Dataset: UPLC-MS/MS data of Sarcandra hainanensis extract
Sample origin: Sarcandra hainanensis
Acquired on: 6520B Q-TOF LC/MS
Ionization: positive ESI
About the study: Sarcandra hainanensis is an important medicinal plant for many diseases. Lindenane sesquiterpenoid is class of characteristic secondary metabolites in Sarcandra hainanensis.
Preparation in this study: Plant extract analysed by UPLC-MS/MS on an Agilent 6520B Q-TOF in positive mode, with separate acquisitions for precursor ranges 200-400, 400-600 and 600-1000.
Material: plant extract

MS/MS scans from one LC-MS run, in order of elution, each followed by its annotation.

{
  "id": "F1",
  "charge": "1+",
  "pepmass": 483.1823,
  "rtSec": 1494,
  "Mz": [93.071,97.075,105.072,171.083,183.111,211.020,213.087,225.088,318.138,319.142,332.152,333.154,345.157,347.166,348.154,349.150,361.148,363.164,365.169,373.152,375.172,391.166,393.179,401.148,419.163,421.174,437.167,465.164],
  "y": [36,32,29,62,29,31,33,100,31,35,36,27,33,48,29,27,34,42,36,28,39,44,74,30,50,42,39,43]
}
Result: Not annotated.

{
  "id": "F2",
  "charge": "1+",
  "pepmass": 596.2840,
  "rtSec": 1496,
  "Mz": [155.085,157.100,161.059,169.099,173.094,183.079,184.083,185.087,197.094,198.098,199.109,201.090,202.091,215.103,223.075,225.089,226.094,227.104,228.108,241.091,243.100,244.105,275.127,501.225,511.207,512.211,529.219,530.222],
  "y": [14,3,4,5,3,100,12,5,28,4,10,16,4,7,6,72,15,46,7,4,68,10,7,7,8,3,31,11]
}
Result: Fragment formulas: 243.100 C15H15O3+, 227.104 C15H15O2+, 225.089 C15H13O2+, 183.079 C13H11O+. Likely formula C33H38O9 ([M+NH4]+, ion C33H42NO9+). Confidence 0.90.
Possible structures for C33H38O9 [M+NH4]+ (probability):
0.14 Shizukaol D, COC(=O)C(C)=C1C(=O)C(O)C2(C)C3=C(CC4C5(OC(=O)C(CO)=C5CC5C(COC(C)=O)C6CC6C54C)C13)C1CC12
0.04 COC(=O)C(C)=C1C(=O)C(O)C2(C)C3=C(CC4C5(OC(=O)C(C)=C5CC5C(O)(COC(C)=O)C6CC6C54C)C13)C1CC12
0.04 COC(=O)C(C)=C1C(=O)C(O)C2(C)C3=C1C14OC(=O)C(C)=C1CC1C(COC(C)=O)C5CC5C1(C)C4CC3(O)C1CC12
0.78 something else

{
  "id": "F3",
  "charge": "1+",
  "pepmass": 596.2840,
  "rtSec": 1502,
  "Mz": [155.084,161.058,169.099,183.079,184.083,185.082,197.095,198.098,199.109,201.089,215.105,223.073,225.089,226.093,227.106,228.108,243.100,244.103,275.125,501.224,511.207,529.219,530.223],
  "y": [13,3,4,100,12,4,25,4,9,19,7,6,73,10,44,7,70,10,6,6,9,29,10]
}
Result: Assigned ions: 243.100 C15H15O3+, 225.089 C15H13O2+, 183.079 C13H11O+. Likely formula C33H38O9 ([M+NH4]+, ion C33H42NO9+). Confidence 0.90.
Possible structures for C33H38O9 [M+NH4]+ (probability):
0.14 Shizukaol D, COC(=O)C(C)=C1C(=O)C(O)C2(C)C3=C(CC4C5(OC(=O)C(CO)=C5CC5C(COC(C)=O)C6CC6C54C)C13)C1CC12
0.04 COC(=O)C(C)=C1C(=O)C(O)C2(C)C3=C(CC4C5(OC(=O)C(C)=C5CC5C(O)(COC(C)=O)C6CC6C54C)C13)C1CC12
0.04 COC(=O)C(C)=C1C(=O)C(O)C2(C)C3=C1C14OC(=O)C(C)=C1CC1C(COC(C)=O)C5CC5C1(C)C4CC3(O)C1CC12
0.78 something else

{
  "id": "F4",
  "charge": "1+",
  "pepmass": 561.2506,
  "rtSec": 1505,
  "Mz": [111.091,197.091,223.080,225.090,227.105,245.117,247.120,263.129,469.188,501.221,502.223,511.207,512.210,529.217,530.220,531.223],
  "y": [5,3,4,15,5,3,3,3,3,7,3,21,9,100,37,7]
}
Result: Fragments: 501.221 C32H31F2O3+, 227.105 C15H15O2+, 111.091 C6H11N2+. Best formula C33H34F2N2O4 as [M+H]+; not identified further.

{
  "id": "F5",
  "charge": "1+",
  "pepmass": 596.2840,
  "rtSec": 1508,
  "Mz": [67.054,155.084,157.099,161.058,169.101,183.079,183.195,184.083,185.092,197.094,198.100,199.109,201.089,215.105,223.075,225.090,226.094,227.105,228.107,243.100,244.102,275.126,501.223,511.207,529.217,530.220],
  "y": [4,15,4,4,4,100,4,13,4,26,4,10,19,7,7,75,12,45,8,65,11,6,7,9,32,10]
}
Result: Peaks explained: 529.217 C32H33O7+, 243.100 C15H15O3+, 227.105 C15H15O2+, 225.090 C15H13O2+, 197.094 C14H13O+, 183.079 C13H11O+. Likely formula C33H38O9 ([M+NH4]+, ion C33H42NO9+). Confidence 0.90.
Possible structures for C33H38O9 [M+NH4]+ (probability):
0.14 Shizukaol D, COC(=O)C(C)=C1C(=O)C(O)C2(C)C3=C(CC4C5(OC(=O)C(CO)=C5CC5C(COC(C)=O)C6CC6C54C)C13)C1CC12
0.04 COC(=O)C(C)=C1C(=O)C(O)C2(C)C3=C(CC4C5(OC(=O)C(C)=C5CC5C(O)(COC(C)=O)C6CC6C54C)C13)C1CC12
0.04 COC(=O)C(C)=C1C(=O)C(O)C2(C)C3=C1C14OC(=O)C(C)=C1CC1C(COC(C)=O)C5CC5C1(C)C4CC3(O)C1CC12
0.78 something else

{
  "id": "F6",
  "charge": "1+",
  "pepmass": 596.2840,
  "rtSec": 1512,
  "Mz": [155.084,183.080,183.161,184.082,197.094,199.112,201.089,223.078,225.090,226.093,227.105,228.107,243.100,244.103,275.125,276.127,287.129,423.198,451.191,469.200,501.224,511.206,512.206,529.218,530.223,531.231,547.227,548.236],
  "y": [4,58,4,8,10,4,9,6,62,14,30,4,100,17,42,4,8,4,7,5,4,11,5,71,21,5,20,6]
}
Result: Peaks explained: 529.218 C32H33O7+, 243.100 C15H15O3+. Likely formula C33H38O9 ([M+NH4]+, ion C33H42NO9+). Class: Prenol lipids. Confidence 0.92.

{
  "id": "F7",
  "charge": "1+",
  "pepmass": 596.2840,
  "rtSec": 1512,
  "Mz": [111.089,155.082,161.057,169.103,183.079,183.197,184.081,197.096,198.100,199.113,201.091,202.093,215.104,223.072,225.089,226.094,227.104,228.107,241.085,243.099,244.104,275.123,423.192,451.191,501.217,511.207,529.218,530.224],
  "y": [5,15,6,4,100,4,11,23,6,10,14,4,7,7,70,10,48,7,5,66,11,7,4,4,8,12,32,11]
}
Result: Assigned ions: 243.099 C15H15O3+, 225.089 C15H13O2+, 183.079 C13H11O+. Likely formula C33H38O9 ([M+NH4]+, ion C33H42NO9+). Confidence 0.90.
Possible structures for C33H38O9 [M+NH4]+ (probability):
0.14 Shizukaol D, COC(=O)C(C)=C1C(=O)C(O)C2(C)C3=C(CC4C5(OC(=O)C(CO)=C5CC5C(COC(C)=O)C6CC6C54C)C13)C1CC12
0.04 COC(=O)C(C)=C1C(=O)C(O)C2(C)C3=C(CC4C5(OC(=O)C(C)=C5CC5C(O)(COC(C)=O)C6CC6C54C)C13)C1CC12
0.04 COC(=O)C(C)=C1C(=O)C(O)C2(C)C3=C1C14OC(=O)C(C)=C1CC1C(COC(C)=O)C5CC5C1(C)C4CC3(O)C1CC12
0.78 something else

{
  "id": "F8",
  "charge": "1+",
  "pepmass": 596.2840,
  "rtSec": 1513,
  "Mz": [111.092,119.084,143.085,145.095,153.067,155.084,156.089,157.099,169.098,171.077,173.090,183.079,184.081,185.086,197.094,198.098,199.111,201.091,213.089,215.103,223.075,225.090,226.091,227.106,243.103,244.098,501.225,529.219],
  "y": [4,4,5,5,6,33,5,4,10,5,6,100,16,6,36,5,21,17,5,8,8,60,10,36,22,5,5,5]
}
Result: Assigned ions: 227.106 C15H15O2+, 225.090 C15H13O2+, 197.094 C14H13O+, 183.079 C13H11O+. Ion formula C33H42NO9+; adduct and structure open. Confidence 0.91.

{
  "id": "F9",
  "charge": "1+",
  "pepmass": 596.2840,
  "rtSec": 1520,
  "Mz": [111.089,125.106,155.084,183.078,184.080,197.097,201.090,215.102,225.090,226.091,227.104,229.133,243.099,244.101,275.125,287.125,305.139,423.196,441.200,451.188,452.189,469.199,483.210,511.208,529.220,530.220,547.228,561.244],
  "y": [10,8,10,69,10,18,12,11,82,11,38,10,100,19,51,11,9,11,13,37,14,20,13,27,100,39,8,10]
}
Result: Likely formula C33H38O9 ([M+NH4]+, ion C33H42NO9+). Class: Prenol lipids. Confidence 0.93.

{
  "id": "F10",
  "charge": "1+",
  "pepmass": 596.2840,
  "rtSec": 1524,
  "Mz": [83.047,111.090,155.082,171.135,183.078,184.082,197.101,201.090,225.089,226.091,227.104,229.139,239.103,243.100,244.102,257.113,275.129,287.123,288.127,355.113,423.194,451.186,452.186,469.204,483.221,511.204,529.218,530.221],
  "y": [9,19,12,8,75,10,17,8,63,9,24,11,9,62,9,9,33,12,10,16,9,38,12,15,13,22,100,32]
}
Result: Fragment formulas: 529.218 C32H33O7+, 451.186 C30H27O4+, 243.100 C15H15O3+, 225.089 C15H13O2+. Ion formula C33H42NO9+; adduct and structure open. Class: Prenol lipids. Confidence 0.95.

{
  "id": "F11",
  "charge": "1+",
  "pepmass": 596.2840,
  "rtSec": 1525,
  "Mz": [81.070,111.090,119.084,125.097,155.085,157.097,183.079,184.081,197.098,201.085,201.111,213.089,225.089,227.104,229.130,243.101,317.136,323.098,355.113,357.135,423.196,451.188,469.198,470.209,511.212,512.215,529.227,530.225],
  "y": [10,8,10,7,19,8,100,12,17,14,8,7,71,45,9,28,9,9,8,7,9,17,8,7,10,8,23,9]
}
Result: Main product ions: 243.101 C15H15O3+, 227.104 C15H15O2+, 225.089 C15H13O2+, 183.079 C13H11O+. Ion formula C33H42NO9+; adduct and structure open. Confidence 0.91.

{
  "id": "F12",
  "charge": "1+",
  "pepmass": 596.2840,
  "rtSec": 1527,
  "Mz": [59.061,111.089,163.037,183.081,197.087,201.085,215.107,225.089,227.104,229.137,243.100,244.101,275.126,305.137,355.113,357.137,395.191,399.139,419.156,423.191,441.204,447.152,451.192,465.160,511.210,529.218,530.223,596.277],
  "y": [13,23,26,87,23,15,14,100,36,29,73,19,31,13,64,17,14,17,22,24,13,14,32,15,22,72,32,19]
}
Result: Fragments: 529.218 C32H33O7+, 451.192 C23H31O9+, 243.100 C15H15O3+, 227.104 C15H15O2+, 225.089 C15H13O2+, 183.081 C13H11O+. Ion formula C33H42NO9+; adduct and structure open. Class: Prenol lipids. Confidence 0.95.

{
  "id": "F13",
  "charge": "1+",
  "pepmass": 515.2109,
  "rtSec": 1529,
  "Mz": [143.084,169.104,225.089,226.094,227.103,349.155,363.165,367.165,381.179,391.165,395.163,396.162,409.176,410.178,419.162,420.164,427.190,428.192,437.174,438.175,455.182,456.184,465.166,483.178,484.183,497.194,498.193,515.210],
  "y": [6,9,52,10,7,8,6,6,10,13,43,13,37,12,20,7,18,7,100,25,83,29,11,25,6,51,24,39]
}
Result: Unassigned.

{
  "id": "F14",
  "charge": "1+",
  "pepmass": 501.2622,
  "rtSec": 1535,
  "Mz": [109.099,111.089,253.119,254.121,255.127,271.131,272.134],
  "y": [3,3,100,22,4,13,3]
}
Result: Not annotated.

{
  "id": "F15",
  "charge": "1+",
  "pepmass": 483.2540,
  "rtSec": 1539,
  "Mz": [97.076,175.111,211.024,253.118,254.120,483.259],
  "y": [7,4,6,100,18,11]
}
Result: No annotation.

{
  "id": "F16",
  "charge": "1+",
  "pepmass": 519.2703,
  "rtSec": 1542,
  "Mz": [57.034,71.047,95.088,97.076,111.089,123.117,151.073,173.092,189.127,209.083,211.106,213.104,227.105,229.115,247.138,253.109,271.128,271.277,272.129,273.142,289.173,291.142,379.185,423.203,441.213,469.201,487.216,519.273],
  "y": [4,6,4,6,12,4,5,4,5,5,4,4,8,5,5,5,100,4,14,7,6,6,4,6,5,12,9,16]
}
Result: Unknown.

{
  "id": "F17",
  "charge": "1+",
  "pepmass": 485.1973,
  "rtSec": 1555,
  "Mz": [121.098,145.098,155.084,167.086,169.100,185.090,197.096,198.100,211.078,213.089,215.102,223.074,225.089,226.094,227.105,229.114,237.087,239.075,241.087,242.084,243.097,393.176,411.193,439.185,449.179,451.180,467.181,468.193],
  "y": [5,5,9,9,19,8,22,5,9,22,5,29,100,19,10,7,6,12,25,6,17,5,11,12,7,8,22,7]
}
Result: No confident match or formula.

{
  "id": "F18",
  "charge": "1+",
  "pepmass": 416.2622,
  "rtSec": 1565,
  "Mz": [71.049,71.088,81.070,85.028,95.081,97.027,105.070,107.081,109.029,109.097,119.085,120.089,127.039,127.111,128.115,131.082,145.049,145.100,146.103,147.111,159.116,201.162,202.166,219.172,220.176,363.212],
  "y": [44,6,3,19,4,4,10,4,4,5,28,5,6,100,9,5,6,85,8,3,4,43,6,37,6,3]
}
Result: Main product ions: 145.100 C11H13+, 127.111 C8H15O+, 71.049 C4H7O+. Likely formula C21H34O7 ([M+NH4]+, ion C21H38NO7+). Class: Prenol lipids. Confidence 0.99.

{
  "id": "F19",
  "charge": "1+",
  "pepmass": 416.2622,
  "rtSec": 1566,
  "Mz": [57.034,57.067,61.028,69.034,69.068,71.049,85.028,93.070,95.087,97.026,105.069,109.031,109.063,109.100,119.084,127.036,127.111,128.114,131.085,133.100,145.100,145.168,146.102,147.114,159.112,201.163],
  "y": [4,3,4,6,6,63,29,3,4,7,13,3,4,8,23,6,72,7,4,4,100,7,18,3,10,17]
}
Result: Peaks explained: 201.163 C15H21+, 145.100 C11H13+, 127.111 C8H15O+, 119.084 C9H11+, 85.028 C4H5O2+, 71.049 C4H7O+. Likely formula C21H34O7 ([M+NH4]+, ion C21H38NO7+). Confidence 0.99.

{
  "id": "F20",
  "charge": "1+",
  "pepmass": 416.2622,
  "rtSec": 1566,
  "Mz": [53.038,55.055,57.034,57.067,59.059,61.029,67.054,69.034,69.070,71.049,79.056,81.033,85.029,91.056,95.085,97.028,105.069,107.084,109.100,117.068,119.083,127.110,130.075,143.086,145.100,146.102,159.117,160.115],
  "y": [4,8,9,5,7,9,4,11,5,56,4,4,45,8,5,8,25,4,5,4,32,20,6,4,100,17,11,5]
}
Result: Likely formula C21H34O7 ([M+NH4]+, ion C21H38NO7+). Confidence 0.98.

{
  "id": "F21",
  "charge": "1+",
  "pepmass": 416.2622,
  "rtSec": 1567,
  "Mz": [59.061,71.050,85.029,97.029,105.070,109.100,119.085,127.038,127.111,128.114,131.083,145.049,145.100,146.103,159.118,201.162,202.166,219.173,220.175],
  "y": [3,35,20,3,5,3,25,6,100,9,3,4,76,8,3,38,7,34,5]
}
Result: Main product ions: 201.162 C15H21+, 145.100 C11H13+, 127.111 C8H15O+, 71.050 C4H7O+. Likely formula C21H34O7 ([M+NH4]+, ion C21H38NO7+). Class: Prenol lipids. Confidence 0.99.

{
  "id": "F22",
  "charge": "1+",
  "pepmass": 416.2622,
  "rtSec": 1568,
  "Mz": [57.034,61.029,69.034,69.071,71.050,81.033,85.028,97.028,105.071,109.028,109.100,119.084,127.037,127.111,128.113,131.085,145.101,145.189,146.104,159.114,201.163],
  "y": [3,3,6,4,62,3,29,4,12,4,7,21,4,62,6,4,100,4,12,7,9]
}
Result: Main product ions: 145.101 C11H13+, 127.111 C8H15O+, 119.084 C9H11+, 105.071 C8H9+, 85.028 C4H5O2+, 71.050 C4H7O+. Likely formula C21H34O7 ([M+NH4]+, ion C21H38NO7+). Confidence 0.99.
